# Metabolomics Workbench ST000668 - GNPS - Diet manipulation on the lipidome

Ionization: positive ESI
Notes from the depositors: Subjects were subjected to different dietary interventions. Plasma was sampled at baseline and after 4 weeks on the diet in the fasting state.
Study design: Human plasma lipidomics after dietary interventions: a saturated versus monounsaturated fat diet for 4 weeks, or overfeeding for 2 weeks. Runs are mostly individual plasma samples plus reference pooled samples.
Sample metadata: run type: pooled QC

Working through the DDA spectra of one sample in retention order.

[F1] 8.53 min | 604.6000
604.6041 100 precursor
264.2661 49 C18H34N+
252.2741 19
250.2578 4
236.2365 30 C16H30N+
224.2333 8
121.0999 4 C9H13+
Call: Ion formula C40H78NO2+; adduct and structure open. Class: Sphingolipids.

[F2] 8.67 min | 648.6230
648.6260 28 precursor
630.6163 100 C42H80NO2+ loss of H2O
612.6054 9 C42H78NO+ loss of 2 H2O
600.6080 2
282.2791 1
280.2631 4
264.2678 10 C18H34N+
262.2525 30 C18H32N+
250.2523 2
Call: Ion formula C42H82NO3+; adduct and structure open.

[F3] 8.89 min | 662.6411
662.6359 49 precursor
644.6308 48 C43H82NO2+ loss of H2O
620.6342 100 C41H82NO2+ loss of C2H2O
620.5648 5
620.5425 4
620.4285 12
602.6210 27 C41H80NO+ loss of C2H4O2
369.3515 21
354.3697 12 C23H48NO+
284.2914 6
266.2852 31 C18H36N+
264.2680 6 C18H34N+
262.2527 24 C18H32N+
230.2474 15 C14H32NO+
Call: Ion formula probably C43H84NO3+.

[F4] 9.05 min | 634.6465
634.6470 100 precursor
617.6132 1
616.6362 18 C42H82NO+ loss of H2O
492.4044 2
492.3115 1
419.2373 2
368.3875 7 C24H50NO+
363.1664 2
307.1106 1
284.2914 5
268.2985 2 C18H38N+
266.2822 22 C18H36N+
265.2703 1
264.2691 2 C18H34N+
Call: Ion formula C42H84NO2+; adduct and structure open.

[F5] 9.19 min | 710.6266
710.6278 82 precursor
692.6284 2
680.6178 100 C42H82NO5+ loss of CH2O
640.6263 22 C40H82NO4+ loss of C3H2O2
549.4843 6 C35H65O4+ loss of C8H19NO2
521.4540 16 C33H61O4+ loss of C10H23NO2
493.4235 19 C31H57O4+
467.4078 3
465.3912 8 C29H53O4+
439.3760 7 C27H51O4+
437.3607 8 C27H49O4+
411.3456 16 C25H47O4+
369.3508 10 C27H45+
360.3501 2
Call: Ion formula C43H84NO6+; adduct and structure open. Class: Glycerolipids.

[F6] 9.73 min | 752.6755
752.6730 100 precursor
577.5126 7
563.5007 10 C36H67O4+ loss of C10H23NO2
551.4988 4 C35H67O4+
536.4343 11
535.4660 6
507.4373 6 C32H59O4+
495.4367 4 C31H59O4+
493.4228 12 C31H57O4+
481.4218 5 C30H57O4+
479.4059 20 C30H55O4+
467.4061 6 C29H55O4+
465.3907 4 C29H53O4+
453.3913 21 C28H53O4+
Call: Ion formula C46H90NO6+; adduct and structure open.

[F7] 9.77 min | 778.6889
778.6884 100 precursor
761.6315 4
743.6199 8
589.5162 4 C38H69O4+ loss of C10H23NO2
577.5161 5 C37H69O4+
575.4998 6 C37H67O4+
561.4860 11 C36H65O4+
533.4528 4 C34H61O4+
521.4541 5 C33H61O4+
519.4382 10 C33H59O4+
507.4386 3 C32H59O4+
505.4234 9 C32H57O4+
481.4235 21 C30H57O4+
479.4060 9 C30H55O4+
Call: triacylglycerol; TG 45:2; C48H88O6; [M+NH4]+.

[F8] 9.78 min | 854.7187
854.7151 100 precursor
842.7179 69
837.6929 6 C54H93O6+ loss of NH3
825.6907 21 C53H93O6+ loss of CH3N
807.6823 4 C53H91O5+ loss of CH5NO
599.4988 25 C39H67O4+
597.4839 56 C39H65O4+
573.4823 7 C37H65O4+
571.4667 18 C37H63O4+
559.4703 6 C36H63O4+
557.4529 5 C36H61O4+
547.4688 58 C35H63O4+
545.4532 60 C35H61O4+
543.4385 6 C35H59O4+
Call: Ion formula C54H96NO6+; adduct and structure open.

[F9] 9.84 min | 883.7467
883.7414 52 precursor
868.7330 88
851.7064 36
833.6937 5
599.4996 27
597.4841 74
595.4663 10
575.5010 5
573.4852 98
571.4695 100
569.4538 5
337.2729 4 C21H37O3+
261.2209 5 C18H29O+
59.0627 6
Call: Ion formula C55H99N2O6+; adduct and structure open. This ion alone may not settle the call.

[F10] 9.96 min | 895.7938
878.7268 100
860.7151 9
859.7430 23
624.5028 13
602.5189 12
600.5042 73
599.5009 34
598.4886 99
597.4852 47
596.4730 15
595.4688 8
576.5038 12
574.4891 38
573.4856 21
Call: Not annotated.

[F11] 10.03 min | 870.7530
870.7453 98 precursor
867.9597 7
853.7194 94
835.7113 14 C55H95O5+ loss of H2O + NH3
601.5126 16
599.4976 92 C39H67O4+
597.4832 49 C39H65O4+
575.4978 59 C37H67O4+
575.0479 3
573.4824 100 C37H65O4+
571.4685 37 C37H63O4+
337.2729 5 C21H37O3+
263.2365 7 C18H31O+
261.2208 8 C18H29O+
Call: Ion formula C55H100NO6+; adduct and structure open. Class: Glycerolipids.

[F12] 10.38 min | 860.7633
860.7628 100 precursor
843.7369 4 C54H99O6+ loss of NH3
796.7339 5 C49H98NO6+ loss of C5H4
603.5310 4 C39H71O4+
601.5154 15 C39H69O4+
589.5148 4 C38H69O4+
587.4999 12 C38H67O4+
575.5000 10 C37H67O4+
573.4830 3 C37H65O4+
565.5144 2 C36H69O4+
563.5005 24 C36H67O4+
561.4847 18 C36H65O4+
551.4996 3 C35H67O4+
523.4702 6 C33H63O4+
Call: Ion formula C54H102NO6+; adduct and structure open. Class: Glycerolipids.

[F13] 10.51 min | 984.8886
984.8873 77 precursor
900.7917 3
883.7651 8
627.5272 13
605.5452 6 C39H73O4+
603.5294 81 C39H71O4+
601.5143 100 C39H69O4+
599.4968 26
577.5128 11
575.4977 4
339.2877 3
265.2510 3
263.2354 2
102.1284 27
Call: Ion formula C63H118NO6+; adduct and structure open.

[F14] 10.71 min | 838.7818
838.7797 100 precursor
593.5488 3 C38H73O4+
579.5288 16
565.5156 67 C36H69O4+
551.4996 32 C35H67O4+
537.4833 18 C34H65O4+
239.2348 1
Call: Level 3: TG 49:0 | C52H100O6 | [M+NH4]+.

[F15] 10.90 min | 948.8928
948.8879 100 precursor
905.8288 17
632.5638 6
631.5596 2
608.5648 7 C38H74NO4+
607.5643 4 C39H75O4+
606.5496 57 C38H72NO4+
605.5461 30 C39H73O4+
604.5347 42
603.5304 23
578.5156 3 C36H68NO4+
577.5139 2
576.5003 1
88.1133 18
Call: Ion formula C60H118NO6+; adduct and structure open.

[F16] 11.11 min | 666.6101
666.6122 24 precursor
492.4024 12
478.3869 22
429.3710 14 C29H49O2+
391.2797 7
371.3549 3
369.3503 100 C27H45+
259.2426 2
243.2097 2
175.1495 2
161.1319 3
149.0220 4
147.1154 3
135.1153 3
Call: C45H80NO2+; most likely C45H76O2 as [M+NH4]+. No structure assigned. Class: Steroids and steroid derivatives.

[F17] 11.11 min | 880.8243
880.8260 100 precursor
866.8109 23 C54H108NO6+ loss of CH2
607.5629 29 C39H75O4+
593.5454 1
579.5309 92 C37H71O4+
551.5002 2
369.3496 2
Call: Ion formula C55H110NO6+; adduct and structure open.

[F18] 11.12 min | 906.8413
906.8401 100 precursor
903.9291 1
889.8181 1
880.8268 14 C55H110NO6+ loss of C2H2
866.8098 2
633.5775 9 C41H77O4+
607.5619 46 C39H75O4+
605.5460 63 C39H73O4+
579.5309 19 C37H71O4+
577.5159 6 C37H69O4+
551.4992 1
Call: Ion formula C57H112NO6+; adduct and structure open. Class: Glycerolipids.

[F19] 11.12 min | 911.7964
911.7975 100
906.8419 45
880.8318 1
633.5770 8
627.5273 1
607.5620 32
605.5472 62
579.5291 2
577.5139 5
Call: Ion formula probably C57H108NaO6+.

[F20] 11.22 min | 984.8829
984.8893 100 precursor
981.7310 1
967.8635 7 C63H115O6+ loss of NH3
949.8510 1
894.8417 25
689.6396 3 C45H85O4+
687.6254 21 C45H83O4+
685.6083 6 C45H81O4+
621.5766 1
607.5623 15 C39H75O4+
601.5143 3 C39H69O4+
599.5005 13 C39H67O4+
593.5459 2 C38H73O4+
579.5302 7 C37H71O4+
Call: Ion formula C63H118NO6+; adduct and structure open.

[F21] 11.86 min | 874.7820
874.7784 100 precursor
857.9067 1
857.7470 2
788.5589 1
787.6066 3
603.5292 3 C39H71O4+
601.5159 29 C39H69O4+
600.5175 1
577.5140 28 C37H69O4+
576.5071 1
575.4987 26 C37H67O4+
313.2832 1
239.2402 1
184.0705 2
Call: Lipid: TG 52:3 (C55H100O6, [M+NH4]+).

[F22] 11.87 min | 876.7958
876.7917 95 precursor
874.7780 100
874.6539 4
874.5293 3
857.7582 2
787.6028 3
603.5301 32 C39H71O4+
602.5186 2
601.5148 30
579.5236 4
577.5137 78 C37H69O4+
576.5029 3
575.4987 32 C37H67O4+
184.0710 2
Call: The ion is best explained as C55H106NO6+.

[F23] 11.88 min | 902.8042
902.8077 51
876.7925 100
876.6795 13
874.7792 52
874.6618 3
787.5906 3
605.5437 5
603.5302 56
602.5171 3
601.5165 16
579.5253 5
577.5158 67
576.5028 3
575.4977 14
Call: Unknown.

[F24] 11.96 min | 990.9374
990.9366 100 precursor
987.7567 1
717.6697 9 C47H89O4+
691.6553 20 C45H87O4+
689.6392 14 C45H85O4+
661.6077 3 C43H81O4+
633.5775 3 C41H77O4+
605.5460 13 C39H73O4+
577.5142 8 C37H69O4+
Call: triacylglycerol; TG 60:1; C63H120O6; [M+NH4]+. Sum composition; the individual chains are not resolved.
